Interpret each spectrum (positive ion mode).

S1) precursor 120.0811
strong (>30%): 103.055 [C8H7+] 91.055 [C7H7+]
medium (5-30%): 120.080 [precursor] 118.065 105.046 104.057 95.050 77.040 [C6H5+]
weak (<5%): 93.069 [C7H9+] 81.036
Composition C8H10N+; not identified further. Confidence 1.00. Retention time: 31 s.

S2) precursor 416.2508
strong (>30%): 157.134 [C8H17N2O+] 133.061 [C4H9N2O3+]
medium (5-30%): 232.128 [C9H18N3O4+] 215.106 [C14H15O2+] 185.166 [C10H21N2O+] 185.128 [C9H17N2O2+] 158.134 86.098 [C5H12N+] 72.081 [C4H10N+]
Likely formula C18H33N5O6 ([M+H]+, ion C18H34N5O6+). Class: Polypeptides. Confidence 1.00. Retention time: 62 s.
Structure candidates for C18H33N5O6 [M+H]+, most likely first: CC(C)CC(NC(=O)C(C)N)C(=O)NC(C(=O)NC(CC(N)=O)C(=O)O)C(C)C (in silico), p=0.07 | CCC(C)C(NC(=O)C(C)N)C(=O)NC(C(=O)NC(CC(N)=O)C(=O)O)C(C)C (in silico), p=0.04 | something else, p=0.89

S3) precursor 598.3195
strong (>30%): 341.219 256.129 230.114 183.150 [C10H19N2O+]
medium (5-30%): 598.319 [precursor] 369.212 342.221 240.171 231.116 213.087 184.152 159.076 [C6H11N2O3+] 70.066 [C4H8N+]
weak (<5%): 155.081 [C7H11N2O2+]
Likely formula C26H43N7O9 ([M+H]+, ion C26H44N7O9+). Class: Polypeptides. Confidence 0.97. Retention time: 181 s.
Structure candidates for C26H43N7O9 [M+H]+, most likely first: CCC(C)C(NC(=O)C1CCCN1C(=O)CNC(=O)C(N)C(C)O)C(=O)N1CCCC1C(=O)NC(CC(N)=O)C(=O)O (in silico), p=0.15 | something else, p=0.85

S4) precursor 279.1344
strong (>30%): 136.076 [C8H10NO+]
medium (5-30%): 137.079 119.049 [C8H7O+] 116.071 [C5H10NO2+] 110.070 91.055 [C7H7+]
[M+H]+ of C14H18N2O4: tyrosyl-proline, NC(Cc1ccc(O)cc1)C(=O)N1CCCC1C(=O)O, or an isomer much like it. Class: Carboxylic acids and derivatives. Confidence 0.95. Retention time: 41 s.
Structure candidates for C14H18N2O4 [M+H]+, most likely first: tyrosyl-proline, NC(Cc1ccc(O)cc1)C(=O)N1CCCC1C(=O)O, p=0.95 | something else, p=0.05

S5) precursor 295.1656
strong (>30%): 136.076 [C8H10NO+]
medium (5-30%): 137.079 119.050 [C8H7O+] 91.055 [C7H7+]
[M+H]+ of C15H22N2O4: H-Tyr-Leu-OH, CC(C)CC(NC(=O)C(N)Cc1ccc(O)cc1)C(=O)O, or an isomer much like it. Class: Carboxylic acids and derivatives. Confidence 0.95. Retention time: 126 s.
Structure candidates for C15H22N2O4 [M+H]+, most likely first: H-Tyr-Leu-OH, CC(C)CC(NC(=O)C(N)Cc1ccc(O)cc1)C(=O)O, p=0.41 | H-Tyr-Ile-OH, CCC(C)C(NC(=O)C(N)Cc1ccc(O)cc1)C(=O)O, p=0.09 | something else, p=0.50

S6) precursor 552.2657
strong (>30%): 279.091 230.114 [C9H16N3O4+]
medium (5-30%): 534.256 [C25H36N5O8+] 353.182 295.165 [C15H23N2O4+] 258.109 241.083 240.098 [C10H14N3O4+] 213.087 [C9H13N2O4+] 212.103 [C9H14N3O3+] 204.044 195.076 [C9H11N2O3+] 182.082 [C9H12NO3+] 86.098 [C5H12N+]
Likely formula C25H37N5O9 ([M+H]+, ion C25H38N5O9+). Class: Polypeptides. Confidence 0.96. Retention time: 179 s.
Structure candidates for C25H37N5O9 [M+H]+, most likely first: CC(C)CC(NC(=O)C(CCC(=O)O)NC(=O)C(N)CCC(N)=O)C(=O)NC(Cc1ccc(O)cc1)C(=O)O (in silico), p=0.05 | CCC(C)C(NC(=O)C(CCC(=O)O)NC(=O)C(N)CCC(N)=O)C(=O)NC(Cc1ccc(O)cc1)C(=O)O (in silico), p=0.05 | something else, p=0.90

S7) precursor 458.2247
strong (>30%): 230.114 [C9H16N3O4+] 201.123 [C9H17N2O3+]
medium (5-30%): 231.117 213.087 [C9H13N2O4+] 183.112 [C9H15N2O2+] 156.103 [C8H14NO2+] 133.064 [C9H9O+] 102.057 [C4H8NO2+] 70.067
Composition C19H32N5O8+; not identified further. Class: Carboxylic acids and derivatives. Confidence 1.00. Retention time: 26 s.

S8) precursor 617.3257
strong (>30%): 540.006 271.140 200.103 [C8H14N3O3+]
medium (5-30%): 558.017 477.990 475.994 455.988 415.968 413.975 399.199 393.971 329.182 219.135 183.078 [C8H11N2O3+]
Likely formula C25H44N8O10 ([M+H]+, ion C25H45N8O10+). Confidence 0.97. Retention time: 75 s.

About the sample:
Source given for the study: food metagenome
Instrument: maXis
Sample: method: C18 reverse phase, positive ESI, maXis Impact HD; material: goat cheese; extract: ethanol-water (19:1)
Dataset: GFOP - Food - Italy - Italy plate2
Keywords: food, Italy
